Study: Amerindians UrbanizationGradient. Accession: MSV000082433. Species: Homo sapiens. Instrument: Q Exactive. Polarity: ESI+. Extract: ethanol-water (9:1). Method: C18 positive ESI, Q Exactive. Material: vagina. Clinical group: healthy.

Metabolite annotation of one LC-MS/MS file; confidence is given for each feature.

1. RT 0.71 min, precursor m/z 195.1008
83.0492,391 "C5H7O+" / 93.0699,284 "C7H9+" / 95.0492,519 "C6H7O+" / 95.0857,242 "C7H11+" / 97.0286,284 "C5H5O2+ loss of C6H10O" / 99.0442,319 "C5H7O2+ loss of C6H8O" / 107.0857,242 "C8H11+ loss of C3H4O3" / 109.0649,768 "C7H9O+ loss of C4H6O2" / 113.9640,232 / 123.0803,302 / 133.1014,291 / 137.0599,1000 "C8H9O2+ loss of C3H6O" / 137.0962,404 "C9H13O+ loss of C2H2O2" / 151.0394,515 "C8H7O3+ loss of C3H8" / 151.0751,316 "C9H11O2+ loss of C2H4O" / 151.1121,245 "C10H15O+ loss of CO2" / 179.0701,477 "C10H11O3+ loss of CH4" / 179.1060,507.
Identity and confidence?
Composition C11H15O3+; not identified further. (p = 1.00)

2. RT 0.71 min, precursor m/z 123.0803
56.9654,313 / 67.0547,92 "C5H7+ loss of C3H4O" / 70.0129,127 / 79.0181,1000 "C5H3O+ loss of C3H8" / 79.0545,33 / 81.0701,66 "C6H9+ loss of C2H2O" / 88.0233,665 / 93.0700,19 / 95.0492,84 "C6H7O+ loss of C2H4" / 95.0856,106 "C7H11+ loss of CO" / 96.0445,18 / 97.0285,29 / 100.0244,22 / 105.0700,60 "C8H9+ loss of H2O" / 106.0732,11 / 112.0281,14 / 112.0394,21 / 123.0805,170.
What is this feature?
Likely formula C8H10O ([M+H]+, ion C8H11O+). (p = 0.98)

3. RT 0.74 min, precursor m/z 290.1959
60.0562,104 / 84.9600,102 / 85.0286,554 "C4H5O2+" / 109.0648,211 "C7H9O+" / 129.0546,235 "C6H9O3+" / 139.0390,208 "C7H7O3+" / 205.9904,322 / 212.0712,218 / 213.0744,98 / 230.0815,1000 / 231.0858,366 / 243.9666,254 / 248.9021,347 / 248.9711,181 / 249.9796,112 / 266.9113,197 / 266.9832,111 / 267.9906,382.
Best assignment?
Level 3: CAR 7:0;O | C14H27NO5 | [M+H]+.

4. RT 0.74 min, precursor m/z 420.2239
95.0856,40 / 99.0441,190 "C5H7O2+" / 109.0650,52 "C7H9O+" / 119.0857,51 "C9H11+" / 123.0808,253 / 135.0803,69 / 145.1015,159 "C11H13+" / 147.0808,125 "C10H11O+" / 149.0965,49 / 151.0753,49 "C9H11O2+" / 159.1185,41 / 163.1126,220 "C11H15O+" / 165.0910,229 "C10H13O2+" / 193.1223,198 "C12H17O2+" / 205.1227,183 "C13H17O2+" / 223.1332,1000 "C13H19O3+" / 224.1366,45 / 241.1425,70 "C13H21O4+".
What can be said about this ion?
Likely formula C19H30O9 ([M+NH4]+, ion C19H34NO9+). (p = 0.91)

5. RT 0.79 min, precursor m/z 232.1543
60.0813,106 "C3H10N+" / 71.0495,23 / 72.0811,21 / 85.0286,1000 "C4H5O2+" / 86.0966,69 "C5H12N+" / 95.0492,35 / 97.0650,42 "C6H9O+" / 99.0442,35 / 137.0597,28 / 144.1022,22 / 173.0811,166 "C8H13O4+ loss of C3H9N" / 179.0709,20 / 186.9911,19 / 187.0280,17 / 197.0807,41 / 215.0578,21 / 215.0910,19 / 232.1545,391 "C11H22NO4+ (precursor)".
Annotation?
[M+H]+ of CAR 4:0, C11H21NO4 (rule-based lipid annotation).

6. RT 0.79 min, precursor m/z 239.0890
81.0703,33 "C6H9+" / 89.0599,535 "C4H9O2+" / 95.0493,33 "C6H7O+" / 95.0856,25 "C7H11+" / 99.0442,25 "C5H7O2+" / 107.0702,23 "C4H11O3+" / 109.0649,30 "C7H9O+" / 111.0807,20 / 123.0803,23 / 133.0861,202 / 177.1123,21 / 179.0699,30 "C10H11O3+ loss of H5NaO2" / 179.1066,20 / 189.0434,26 / 215.0585,18 / 221.0782,54 "C10H14NaO4+ loss of H2O" / 221.1177,22 / 239.0893,1000 "C10H16NaO5+ (precursor)".
Annotation?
Likely formula C10H16O5 ([M+Na]+, ion C10H16NaO5+). (p = 0.91)

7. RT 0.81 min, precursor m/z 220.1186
85.0287,99 "C4H5O2+" / 90.9767,74 / 97.0649,100 "C6H9O+" / 101.0236,64 "C4H5O3+" / 109.0650,104 "C7H9O+" / 121.0649,222 "C8H9O+ loss of CH9NO4" / 123.0805,69 / 125.0598,274 "C7H9O2+ loss of C2H9NO3" / 139.0755,276 "C8H11O2+ loss of CH7NO3" / 141.0552,79 "C7H9O3+ loss of C2H9NO2" / 143.0704,258 "C7H11O3+ loss of C2H7NO2" / 149.0600,180 "C9H9O2+ loss of H9NO3" / 155.1069,120 / 165.0434,65 / 167.0705,368 "C9H11O3+ loss of 2 H2O + NH3" / 185.0811,1000 "C9H13O4+ loss of H2O + NH3" / 191.0589,106 / 203.0916,219 "C9H15O5+ loss of NH3".
What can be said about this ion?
Likely formula C9H14O5 ([M+NH4]+, ion C9H18NO5+). (p = 0.97).
Ranked candidates for C9H14O5 [M+NH4]+: 3-hydroxy-4-(6-oxooxan-2-yl)butanoic acid, O=C(O)CC(O)CC1CCCC(=O)O1: 0.04; 4-oxononanedioic acid, O=C(O)CCCCC(=O)CCC(=O)O: 0.04; O=C(O)CCC1CCC(CC(=O)O)O1 (in silico): 0.03; other: 0.89

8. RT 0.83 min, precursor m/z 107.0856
53.0392,13 / 56.9653,105 / 65.0390,91 "C5H5+ loss of C3H6" / 67.0547,55 "C5H7+ loss of C3H4" / 79.0545,927 "C6H7+ loss of C2H4" / 80.0578,26 / 87.0042,55 / 88.0758,11 / 89.0599,41 / 91.0230,30 / 91.0544,1000 "C7H7+ loss of CH4" / 92.0574,12 / 92.0623,42 / 95.0492,96 / 97.0077,17 / 100.0283,10 / 105.0701,453 / 107.0857,917 "C8H11+ (precursor)".
What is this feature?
Composition C8H11+; not identified further. (p = 1.00)

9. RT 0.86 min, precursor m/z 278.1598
57.0705,280 "C4H9+" / 95.0495,216 "C6H7O+" / 99.0442,160 "C5H7O2+" / 109.0650,83 "C7H9O+" / 120.0808,135 / 123.0443,151 "C7H7O2+" / 123.0803,73 / 137.0967,74 "C9H13O+" / 149.0235,1000 "C8H5O3+" / 165.0914,266 "C10H13O2+" / 179.1079,128 / 183.1015,228 "C10H15O3+ loss of C2H9NO3" / 195.1014,198 "C11H15O3+ loss of CH9NO3" / 197.1173,154 "C11H17O3+ loss of CH7NO3" / 207.1020,327 "C12H15O3+ loss of H9NO3" / 219.0567,73 / 225.1123,376 "C12H17O4+ loss of 2 H2O + NH3" / 243.1221,387 "C12H19O5+ loss of H2O + NH3".
Best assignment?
Likely formula C12H20O6 ([M+NH4]+, ion C12H24NO6+). (p = 0.95)

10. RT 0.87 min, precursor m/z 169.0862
81.0701,633 "C6H9+ loss of C3H4O3" / 95.0493,166 "C6H7O+ loss of C3H6O2" / 95.0856,571 "C7H11+ loss of C2H2O3" / 97.0649,231 "C6H9O+ loss of C3H4O2" / 99.0805,274 "C6H11O+ loss of C3H2O2" / 105.0700,216 "C8H9+ loss of CH2O2 + H2O" / 109.0285,198 "C6H5O2+ loss of C3H8O" / 109.0649,928 "C7H9O+ loss of C2H4O2" / 111.0442,288 "C6H7O2+ loss of C3H6O" / 111.0805,244 "C7H11O+ loss of C2H2O2" / 123.0805,820 / 125.0598,437 "C7H9O2+ loss of C2H4O" / 127.0392,169 "C6H7O3+ loss of C3H6" / 137.0234,272 / 141.0547,515 "C7H9O3+ loss of C2H4" / 141.0910,1000 "C8H13O2+ loss of CO" / 151.0755,426 "C9H11O2+ loss of H2O" / 169.0861,255 "C9H13O3+ (precursor)".
Which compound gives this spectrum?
Composition C9H13O3+; not identified further. (p = 1.00)

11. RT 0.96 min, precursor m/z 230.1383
70.0655,323 / 72.0811,706 / 85.0651,284 "C5H9O+" / 86.0966,969 / 97.0651,529 "C6H9O+" / 99.0444,396 "C5H7O2+" / 107.0857,461 "C8H11+" / 109.0649,358 "C7H9O+" / 113.0600,285 "C6H9O2+" / 116.0707,824 / 118.0862,262 / 123.0805,256 / 125.0962,269 / 133.1013,1000 / 169.0858,332 "C9H13O3+ loss of C2H7NO" / 175.1122,764 / 193.1225,711 / 194.1260,303.
What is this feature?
Composition C11H20NO4+; not identified further. (p = 1.00)

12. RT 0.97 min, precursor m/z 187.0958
56.9653,174 / 81.0701,752 "C6H9+" / 95.0856,391 "C7H11+ loss of C2H4O4" / 97.0649,137 "C6H9O+ loss of C3H6O3" / 99.0806,448 "C6H11O+ loss of C3H4O3" / 109.0649,510 "C7H9O+ loss of C2H6O3" / 118.0464,323 / 123.0805,611 / 125.0599,202 "C7H9O2+ loss of C2H6O2" / 126.0632,142 / 127.0754,359 "C7H11O2+ loss of C2H4O2" / 141.0911,1000 "C8H13O2+ loss of CH2O2" / 144.0257,398 / 146.0601,323 / 151.0755,430 "C9H11O2+ loss of 2 H2O" / 153.0310,867 / 163.9406,138 / 169.0861,351 "C9H13O3+ loss of H2O".
Identity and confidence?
Likely formula C9H14O4 ([M+H]+, ion C9H15O4+). (p = 0.96)
